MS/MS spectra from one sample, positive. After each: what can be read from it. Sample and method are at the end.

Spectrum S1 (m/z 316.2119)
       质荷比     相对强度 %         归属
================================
   81.0700          6    C6H9+
   84.0809          4  C5H10N+
  102.0913        100 C5H12NO+
  115.0389          4  C5H7O3+
  123.1168         22   C9H15+
  316.2116         53 C16H30NO5+ (precursor)
ID: Ion C16H30NO5+, likely [M+H]+ of C16H29NO5; structure open. Confidence 0.91. RT = 1.7 min.
Ranked candidates for C16H29NO5 [M+H]+: 0.11 COC(=O)CCC(=O)OCCN1C(C)(C)CC(O)CC1(C)C | 0.03 CC1(C)CC(OC(=O)CCCC(=O)O)CC(C)(C)N1CCO (in silico) | 0.03 COC(=O)CCC(=O)OC1CC(C)(C)N(CCO)C(C)(C)C1 (in silico) | 0.83 something else

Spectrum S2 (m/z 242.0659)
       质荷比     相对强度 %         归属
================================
  110.0362         10 C6H6O2+•
  123.0442          9  C7H7O2+
  125.0596         12  C7H9O2+
  136.0393          8 C7H6NO2+
  137.0472         39 C7H7NO2+•
  152.0706          5 C8H10NO2+
  153.0420          8
  153.0548         21  C8H9O3+
  164.0344          8 C8H6NO3+
  165.0419          6
  166.0135         15 C7H4NO4+
  168.0654          5 C8H10NO3+
  179.0577         20 C9H9NO3+•
  180.0290          7 C8H6NO4+
  181.0370         42 C8H7NO4+•
  196.0605         88 C9H10NO4+
  224.0555        100 C10H10NO5+
ID: The ion is C10H12NO6+. Confidence 1.00. RT = 2.1 min

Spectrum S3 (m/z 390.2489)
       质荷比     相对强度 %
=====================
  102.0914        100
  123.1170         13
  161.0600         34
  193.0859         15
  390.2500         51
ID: Unknown. RT = 1.7 min

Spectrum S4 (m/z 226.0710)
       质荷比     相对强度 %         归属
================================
   95.0491          5   C6H7O+
  110.0600          6  C6H8NO+
  123.0441         12  C7H7O2+
  138.0549         39 C7H8NO2+
  139.0388          8  C7H7O3+
  155.0703        100 C8H11O3+
  158.0814         15
  166.0499         11 C8H8NO3+
  194.0452          7 C9H8NO4+
  226.0712         31 C10H12NO5+ (precursor)
ID: Ion C10H12NO5+, likely [M+H]+ of C10H11NO5; structure open. Confidence 0.79. RT = 2.6 min

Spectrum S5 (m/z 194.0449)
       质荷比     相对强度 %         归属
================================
   95.0366          6
   95.0491         24   C6H7O+
  110.0601         59  C6H8NO+
  122.0600          9  C7H8NO+
  123.0440          7  C7H7O2+
  135.0441          4  C8H7O2+
  138.0549          8 C7H8NO2+
  149.0472         18 C8H7NO2+•
  151.0265          9
  166.0500         98 C8H8NO3+
  194.0448        100 C9H8NO4+ (precursor)
ID: The ion is C9H8NO4+. Confidence 1.00. RT = 2.1 min

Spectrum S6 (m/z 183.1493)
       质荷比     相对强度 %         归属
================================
   85.0648          8   C5H9O+
  100.0756         18 C5H10NO+
  156.1384        100 C9H18NO+
  183.1492         14 C10H19N2O+ (precursor)
ID: Ion C10H19N2O+, likely [M+H]+ of C10H18N2O; structure open. Confidence 0.99. RT = 2.8 min

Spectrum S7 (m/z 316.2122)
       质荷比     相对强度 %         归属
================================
   81.0700          8    C6H9+
  102.0914        100 C5H12NO+
  123.1167         23   C9H15+
  316.2120         52 C16H30NO5+ (precursor)
ID: Ion C16H30NO5+, likely [M+H]+ of C16H29NO5; structure open. Confidence 0.91. RT = 1.7 min.
Ranked candidates for C16H29NO5 [M+H]+: 0.11 COC(=O)CCC(=O)OCCN1C(C)(C)CC(O)CC1(C)C | 0.03 CC1(C)CC(OC(=O)CCCC(=O)O)CC(C)(C)N1CCO (in silico) | 0.03 COC(=O)CCC(=O)OC1CC(C)(C)N(CCO)C(C)(C)C1 (in silico) | 0.83 something else

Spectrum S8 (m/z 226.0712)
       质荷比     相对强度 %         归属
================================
   95.0491          6   C6H7O+
  110.0601         40  C6H8NO+
  122.0600          9  C7H8NO+
  123.0441          7  C7H7O2+
  138.0550         65 C7H8NO2+
  166.0500        100 C8H8NO3+
ID: The ion is C10H12NO5+. Confidence 1.00. RT = 1.8 min

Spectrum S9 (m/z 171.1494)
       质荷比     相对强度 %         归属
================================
   83.0857         12   C6H11+
   88.9526         16
   89.0710         70 C3H9N2O+
  100.1120         17  C6H14N+
  142.1469          5
  157.0495          5
  171.1492        100 C9H19N2O+ (precursor)
ID: Ion C9H19N2O+, likely [M+H]+ of C9H18N2O; structure open. Confidence 0.92. RT = 1.6 min.
Ranked candidates for C9H18N2O [M+H]+: 0.04 2-amino-N-cyclohexylpropanamide, CC(N)C(=O)NC1CCCCC1 | 0.04 2-(methylamino)-N-(1-methylcyclopentyl)acetamide, CNCC(=O)NC1(C)CCCC1 | 0.04 1-Cyclohexyl-3-ethylurea, CCNC(=O)NC1CCCCC1 | 0.88 something else

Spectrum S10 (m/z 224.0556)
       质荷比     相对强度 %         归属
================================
   80.0495          2   C5H6N+
  109.0525          3
  110.0363          8 C6H6O2+•
  123.0441          9  C7H7O2+
  125.0472          5
  125.0598          8  C7H9O2+
  136.0394          8 C7H6NO2+
  137.0472         32 C7H7NO2+•
  153.0421          7 C7H7NO3+•
  153.0548          8  C8H9O3+
  164.0342          9 C8H6NO3+
  165.0421          4
  166.0136         16 C7H4NO4+
  178.0504          3 C9H8NO3+
  179.0578         38 C9H9NO3+•
  180.0292         10 C8H6NO4+
  181.0370         14 C8H7NO4+•
  196.0605         61 C9H10NO4+
  207.0527          3
  224.0556        100 C10H10NO5+ (precursor)
ID: The ion is C10H10NO5+. Confidence 1.00. RT = 2.0 min

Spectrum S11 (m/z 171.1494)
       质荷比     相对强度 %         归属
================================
   83.0855         10   C6H11+
   88.9526         15
   89.0710         69 C3H9N2O+
  100.1122         16  C6H14N+
  171.1493        100 C9H19N2O+ (precursor)
ID: Ion C9H19N2O+, likely [M+H]+ of C9H18N2O; structure open. Confidence 0.93. RT = 1.7 min.
Ranked candidates for C9H18N2O [M+H]+: 0.04 2-amino-N-cyclohexylpropanamide, CC(N)C(=O)NC1CCCCC1 | 0.04 2-(methylamino)-N-(1-methylcyclopentyl)acetamide, CNCC(=O)NC1(C)CCCC1 | 0.04 1-Cyclohexyl-3-ethylurea, CCNC(=O)NC1CCCCC1 | 0.88 something else

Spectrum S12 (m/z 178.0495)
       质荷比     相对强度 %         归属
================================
   95.0491          8   C6H7O+
  122.0600         18  C7H8NO+
  135.0314          8
  150.0550        100 C8H8NO2+
  178.0498         40 C9H8NO3+ (precursor)
ID: The ion is C9H8NO3+. Confidence 1.00. RT = 2.0 min

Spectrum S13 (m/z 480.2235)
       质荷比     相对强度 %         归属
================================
   93.0334          8   C6H5O+
  121.0647          6   C8H9O+
  125.0596          6  C7H9O2+
  149.0601         40  C9H9O2+
  153.0903          7 C9H13O2+
  177.0553         34 C10H9O3+
  181.0855         34 C10H13O3+
  209.0811        100 C11H13O4+
  462.8674          4
ID: Ion C24H34NO9+, likely [M+NH4]+ of C24H30O9; structure open. Confidence 0.97. RT = 2.4 min

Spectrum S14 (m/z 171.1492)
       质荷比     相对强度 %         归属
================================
   83.0856         10   C6H11+
   88.9527         14
   89.0710         74 C3H9N2O+
  100.1120         21  C6H14N+
  145.0497          3
  171.1491        100 C9H19N2O+ (precursor)
ID: Ion C9H19N2O+, likely [M+H]+ of C9H18N2O; structure open. Confidence 0.93. RT = 1.8 min.
Ranked candidates for C9H18N2O [M+H]+: 0.04 2-amino-N-cyclohexylpropanamide, CC(N)C(=O)NC1CCCCC1 | 0.04 2-(methylamino)-N-(1-methylcyclopentyl)acetamide, CNCC(=O)NC1(C)CCCC1 | 0.04 1-Cyclohexyl-3-ethylurea, CCNC(=O)NC1CCCCC1 | 0.88 something else

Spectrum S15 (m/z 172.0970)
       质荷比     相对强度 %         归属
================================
   87.0442        100  C4H7O2+
  101.0598          4  C5H9O2+
  125.9613          4
  130.9664          9
  148.9771         20
  172.0969         25 C8H14NO3+ (precursor)
ID: The ion is C8H14NO3+. Possibly formed in the source. Confidence 0.97. RT = 2.5 min

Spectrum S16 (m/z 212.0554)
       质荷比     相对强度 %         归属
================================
   95.0491         19   C6H7O+
  110.0601         32  C6H8NO+
  122.0600         13  C7H8NO+
  123.0441         12  C7H7O2+
  138.0550         12 C7H8NO2+
  149.0473          6
  151.0265          7
  166.0500        100 C8H8NO3+
  194.0448         74 C9H8NO4+
  195.0351          4
ID: The ion is C9H10NO5+. Confidence 1.00. RT = 2.0 min

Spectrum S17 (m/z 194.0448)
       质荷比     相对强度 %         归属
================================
   95.0491          8   C6H7O+
  110.0601         22  C6H8NO+
  122.0600          5  C7H8NO+
  123.0441          5  C7H7O2+
  138.0550         15 C7H8NO2+
  166.0499        100 C8H8NO3+
  194.0448         10 C9H8NO4+ (precursor)
ID: The ion is C9H8NO4+. Confidence 1.00. RT = 2.1 min

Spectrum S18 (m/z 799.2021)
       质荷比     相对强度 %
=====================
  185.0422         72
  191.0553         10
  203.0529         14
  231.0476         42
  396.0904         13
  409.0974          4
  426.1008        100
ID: Unassigned. RT = 2.0 min

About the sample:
Organism: Zea mays
Instrument: Q-Exactive
Preparation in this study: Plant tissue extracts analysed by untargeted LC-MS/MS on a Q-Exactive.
This injection: material: root; time: time point T3; treatment: uninoculated control
Study: Corn Time Laps II
